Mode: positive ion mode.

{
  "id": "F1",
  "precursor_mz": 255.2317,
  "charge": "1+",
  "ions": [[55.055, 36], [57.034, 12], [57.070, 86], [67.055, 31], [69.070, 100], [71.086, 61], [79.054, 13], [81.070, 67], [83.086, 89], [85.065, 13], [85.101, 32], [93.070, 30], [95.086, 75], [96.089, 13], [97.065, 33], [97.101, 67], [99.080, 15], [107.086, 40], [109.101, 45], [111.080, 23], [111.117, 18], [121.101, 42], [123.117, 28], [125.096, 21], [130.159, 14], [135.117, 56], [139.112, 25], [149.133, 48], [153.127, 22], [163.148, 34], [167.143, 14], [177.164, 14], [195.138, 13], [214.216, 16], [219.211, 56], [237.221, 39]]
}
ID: Composition C16H31O2+; not identified further. Likely class: Fatty Acyls. Observed at 7.2 min.
Fragment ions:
- 237.221: C16H29O+ (loss of H2O)
- 219.211: C16H27+ (loss of 2 H2O)
- 177.164: C13H21+ (loss of C3H10O2)
- 167.143: C11H19O+ (loss of C5H12O)
- 153.127: C10H17O+
- 139.112: C9H15O+
- 135.117: C10H15+
- 125.096: C8H13O+
- 123.117: C9H15+
- 121.101: C9H13+
- 111.117: C8H15+
- 111.080: C7H11O+
- 109.101: C8H13+
- 107.086: C8H11+
- 99.080: C6H11O+
- 97.101: C7H13+
- 97.065: C6H9O+
- 95.086: C7H11+
- 93.070: C7H9+
- 85.101: C6H13+
- 85.065: C5H9O+
- 83.086: C6H11+
- 81.070: C6H9+
- 79.054: C6H7+
- 71.086: C5H11+
- 69.070: C5H9+
- 67.055: C5H7+
- 57.070: C4H9+
- 57.034: C3H5O+
- 55.055: C4H7+

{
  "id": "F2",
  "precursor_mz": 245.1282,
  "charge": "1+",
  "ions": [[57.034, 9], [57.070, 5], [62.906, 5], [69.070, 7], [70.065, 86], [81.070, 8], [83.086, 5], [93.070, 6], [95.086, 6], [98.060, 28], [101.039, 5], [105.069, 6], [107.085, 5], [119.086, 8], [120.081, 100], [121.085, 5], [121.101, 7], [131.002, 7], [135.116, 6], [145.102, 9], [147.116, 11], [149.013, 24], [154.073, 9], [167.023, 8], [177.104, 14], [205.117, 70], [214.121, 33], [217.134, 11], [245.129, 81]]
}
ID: Composition C14H17N2O2+; not identified further. Likely class: Carboxylic acids and derivatives. Observed at 7.2 min.
Fragment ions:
- 245.129: C14H17N2O2+ precursor
- 217.134: C13H17N2O+ (loss of CO)
- 147.116: C11H15+ (loss of C3H2N2O2)
- 145.102: C11H13+
- 135.116: C10H15+
- 121.101: C9H13+
- 120.081: C8H10N+
- 119.086: C9H11+
- 107.085: C8H11+
- 105.069: C8H9+
- 101.039: C8H5+
- 98.060: C5H8NO+
- 95.086: C7H11+
- 93.070: C7H9+
- 83.086: C6H11+
- 81.070: C6H9+
- 70.065: C4H8N+
- 69.070: C5H9+
- 57.070: C4H9+
- 57.034: C3H5O+
Ranked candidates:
- cyclo(L-Phe-D-Pro), O=C1NC(Cc2ccccc2)C(=O)N2CCCC12 as [M+H]+, p=0.28
- Prolylyphenylalanine, O=C(O)C(Cc1ccccc1)NC(=O)C1CCCN1 as [M+H-H2O]+, p=0.05
- not listed, p=0.67

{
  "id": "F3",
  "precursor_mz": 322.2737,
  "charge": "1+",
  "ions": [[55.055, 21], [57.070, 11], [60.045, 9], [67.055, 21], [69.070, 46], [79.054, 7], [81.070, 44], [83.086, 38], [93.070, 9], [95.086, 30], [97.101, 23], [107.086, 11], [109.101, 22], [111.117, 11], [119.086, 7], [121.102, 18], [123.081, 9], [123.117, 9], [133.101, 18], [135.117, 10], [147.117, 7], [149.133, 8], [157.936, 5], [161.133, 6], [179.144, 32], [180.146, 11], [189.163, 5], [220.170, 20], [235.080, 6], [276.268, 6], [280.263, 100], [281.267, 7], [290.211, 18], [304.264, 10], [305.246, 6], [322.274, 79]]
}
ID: Composition C20H36NO2+; not identified further. Observed at 7.2 min.
Fragment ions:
- 322.274: C20H36NO2+ precursor
- 305.246: C20H33O2+ (loss of NH3)
- 304.264: C20H34NO+ (loss of H2O)
- 280.263: C18H34NO+ (loss of C2H2O)
- 276.268: C19H34N+ (loss of CH2O2)
- 220.170: C14H22NO+
- 189.163: C14H21+
- 179.144: C12H19O+
- 161.133: C12H17+
- 149.133: C11H17+
- 147.117: C11H15+
- 135.117: C10H15+
- 133.101: C10H13+
- 123.117: C9H15+
- 123.081: C8H11O+
- 121.102: C9H13+
- 119.086: C9H11+
- 111.117: C8H15+
- 109.101: C8H13+
- 107.086: C8H11+
- 97.101: C7H13+
- 95.086: C7H11+
- 93.070: C7H9+
- 83.086: C6H11+
- 81.070: C6H9+
- 79.054: C6H7+
- 69.070: C5H9+
- 67.055: C5H7+
- 57.070: C4H9+
- 55.055: C4H7+

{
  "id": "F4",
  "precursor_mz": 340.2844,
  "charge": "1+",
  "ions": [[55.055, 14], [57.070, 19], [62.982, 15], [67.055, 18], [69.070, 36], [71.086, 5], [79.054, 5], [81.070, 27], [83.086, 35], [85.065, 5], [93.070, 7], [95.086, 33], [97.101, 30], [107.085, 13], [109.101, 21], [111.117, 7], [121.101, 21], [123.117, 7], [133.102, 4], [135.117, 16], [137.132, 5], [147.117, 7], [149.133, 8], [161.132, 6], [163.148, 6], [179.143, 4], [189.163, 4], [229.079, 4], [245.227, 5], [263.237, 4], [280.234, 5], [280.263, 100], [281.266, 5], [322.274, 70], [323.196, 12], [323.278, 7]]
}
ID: Composition C20H38NO3+; not identified further. Observed at 7.2 min.
Fragment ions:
- 322.274: C20H36NO2+ (loss of H2O)
- 280.263: C18H34NO+ (loss of C2H4O2)
- 245.227: C18H29+ (loss of C2H9NO3)
- 163.148: C12H19+
- 161.132: C12H17+
- 149.133: C11H17+
- 147.117: C11H15+
- 137.132: C10H17+
- 135.117: C10H15+
- 123.117: C9H15+
- 121.101: C9H13+
- 111.117: C8H15+
- 109.101: C8H13+
- 107.085: C8H11+
- 97.101: C7H13+
- 95.086: C7H11+
- 93.070: C7H9+
- 85.065: C5H9O+
- 83.086: C6H11+
- 81.070: C6H9+
- 79.054: C6H7+
- 71.086: C5H11+
- 69.070: C5H9+
- 67.055: C5H7+
- 57.070: C4H9+
- 55.055: C4H7+

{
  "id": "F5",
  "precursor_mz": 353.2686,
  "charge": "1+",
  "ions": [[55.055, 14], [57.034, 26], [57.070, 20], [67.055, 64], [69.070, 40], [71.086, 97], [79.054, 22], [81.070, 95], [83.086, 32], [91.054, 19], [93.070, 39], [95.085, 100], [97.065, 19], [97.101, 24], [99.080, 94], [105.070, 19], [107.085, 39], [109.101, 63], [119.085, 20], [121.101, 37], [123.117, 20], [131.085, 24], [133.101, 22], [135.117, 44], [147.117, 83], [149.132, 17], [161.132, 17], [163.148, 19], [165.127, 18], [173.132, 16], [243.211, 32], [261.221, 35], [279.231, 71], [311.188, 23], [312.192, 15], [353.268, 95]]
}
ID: Composition C21H37O4+; not identified further. Observed at 7.2 min.
Fragment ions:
- 353.268: C21H37O4+ precursor
- 279.231: C18H31O2+ (loss of C3H6O2)
- 261.221: C18H29O+ (loss of C3H8O3)
- 243.211: C18H27+
- 173.132: C13H17+
- 165.127: C11H17O+
- 163.148: C12H19+
- 161.132: C12H17+
- 149.132: C11H17+
- 147.117: C11H15+
- 135.117: C10H15+
- 133.101: C10H13+
- 131.085: C10H11+
- 123.117: C9H15+
- 121.101: C9H13+
- 119.085: C9H11+
- 109.101: C8H13+
- 107.085: C8H11+
- 105.070: C8H9+
- 99.080: C6H11O+
- 97.101: C7H13+
- 97.065: C6H9O+
- 95.085: C7H11+
- 93.070: C7H9+
- 91.054: C7H7+
- 83.086: C6H11+
- 81.070: C6H9+
- 79.054: C6H7+
- 71.086: C5H11+
- 69.070: C5H9+
- 67.055: C5H7+
- 57.070: C4H9+
- 57.034: C3H5O+
- 55.055: C4H7+

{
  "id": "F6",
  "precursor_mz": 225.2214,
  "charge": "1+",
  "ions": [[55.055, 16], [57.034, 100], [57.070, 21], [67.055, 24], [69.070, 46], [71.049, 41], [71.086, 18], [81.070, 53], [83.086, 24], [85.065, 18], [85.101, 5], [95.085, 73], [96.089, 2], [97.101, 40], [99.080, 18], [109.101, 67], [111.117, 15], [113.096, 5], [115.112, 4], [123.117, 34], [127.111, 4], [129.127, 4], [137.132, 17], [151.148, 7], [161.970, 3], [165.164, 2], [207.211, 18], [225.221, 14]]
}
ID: Composition C15H29O+; not identified further. Observed at 7.2 min.
Fragment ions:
- 225.221: C15H29O+ precursor
- 207.211: C15H27+ (loss of H2O)
- 151.148: C11H19+ (loss of C4H10O)
- 137.132: C10H17+ (loss of C5H12O)
- 129.127: C8H17O+ (loss of C7H12)
- 123.117: C9H15+
- 113.096: C7H13O+
- 111.117: C8H15+
- 109.101: C8H13+
- 99.080: C6H11O+
- 97.101: C7H13+
- 95.085: C7H11+
- 85.101: C6H13+
- 85.065: C5H9O+
- 83.086: C6H11+
- 81.070: C6H9+
- 71.086: C5H11+
- 71.049: C4H7O+
- 69.070: C5H9+
- 67.055: C5H7+
- 57.070: C4H9+
- 57.034: C3H5O+
- 55.055: C4H7+
Ranked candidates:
- Cyclopentadecanone, O=C1CCCCCCCCCCCCCC1 as [M+H]+, p=0.11
- 15-hydroxypentadecan-2-one, CC(=O)CCCCCCCCCCCCCO as [M+H-H2O]+, p=0.08
- 13-hydroxypentadecan-2-one, CCC(O)CCCCCCCCCCC(C)=O as [M+H-H2O]+, p=0.05
- not listed, p=0.76

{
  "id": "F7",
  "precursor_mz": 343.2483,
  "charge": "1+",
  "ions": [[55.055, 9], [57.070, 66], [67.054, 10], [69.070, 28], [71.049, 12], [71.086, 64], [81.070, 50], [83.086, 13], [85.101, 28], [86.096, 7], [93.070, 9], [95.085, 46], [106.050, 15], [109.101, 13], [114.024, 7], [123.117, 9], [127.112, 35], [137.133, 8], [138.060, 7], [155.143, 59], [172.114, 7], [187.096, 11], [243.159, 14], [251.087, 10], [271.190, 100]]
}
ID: Composition C19H35O5+; not identified further. Observed at 7.3 min.
Fragment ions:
- 271.190: C15H27O4+ (loss of C4H8O)
- 243.159: C13H23O4+
- 187.096: C9H15O4+
- 155.143: C10H19O+
- 137.133: C10H17+
- 127.112: C8H15O+
- 123.117: C9H15+
- 109.101: C8H13+
- 95.085: C7H11+
- 93.070: C7H9+
- 85.101: C6H13+
- 83.086: C6H11+
- 81.070: C6H9+
- 71.086: C5H11+
- 71.049: C4H7O+
- 69.070: C5H9+
- 67.054: C5H7+
- 57.070: C4H9+
- 55.055: C4H7+

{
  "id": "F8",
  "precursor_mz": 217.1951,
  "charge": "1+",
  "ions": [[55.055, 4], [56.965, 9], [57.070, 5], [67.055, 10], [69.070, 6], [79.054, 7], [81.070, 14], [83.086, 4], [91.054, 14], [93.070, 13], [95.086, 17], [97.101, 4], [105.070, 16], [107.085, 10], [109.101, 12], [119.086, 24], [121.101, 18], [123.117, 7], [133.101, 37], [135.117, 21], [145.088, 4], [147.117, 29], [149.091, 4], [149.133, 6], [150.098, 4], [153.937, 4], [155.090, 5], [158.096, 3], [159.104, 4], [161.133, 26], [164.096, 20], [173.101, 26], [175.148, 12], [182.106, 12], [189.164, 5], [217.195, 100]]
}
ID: Composition C16H25+; not identified further. Observed at 7.3 min.
Fragment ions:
- 217.195: C16H25+ precursor
- 189.164: C14H21+ (loss of C2H4)
- 175.148: C13H19+ (loss of C3H6)
- 161.133: C12H17+ (loss of C4H8)
- 149.133: C11H17+ (loss of C5H8)
- 147.117: C11H15+ (loss of C5H10)
- 135.117: C10H15+ (loss of C6H10)
- 133.101: C10H13+ (loss of C6H12)
- 123.117: C9H15+ (loss of C7H10)
- 121.101: C9H13+ (loss of C7H12)
- 119.086: C9H11+ (loss of C7H14)
- 109.101: C8H13+
- 107.085: C8H11+
- 105.070: C8H9+
- 97.101: C7H13+
- 95.086: C7H11+
- 93.070: C7H9+
- 91.054: C7H7+
- 83.086: C6H11+
- 81.070: C6H9+
- 79.054: C6H7+
- 69.070: C5H9+
- 67.055: C5H7+
- 57.070: C4H9+
- 55.055: C4H7+

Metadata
Source: Escherichia coli
Acquired on: Q Exactive
Study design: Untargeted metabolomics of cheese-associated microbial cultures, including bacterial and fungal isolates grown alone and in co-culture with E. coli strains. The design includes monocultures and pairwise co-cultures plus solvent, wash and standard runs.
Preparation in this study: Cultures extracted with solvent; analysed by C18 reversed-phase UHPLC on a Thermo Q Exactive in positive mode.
Method: C18 RP-UHPLC positive, Q Exactive
Dataset: cheese cultures - Jan 2018
Keywords: cheese, bacteria, fungi, untargeted
Repository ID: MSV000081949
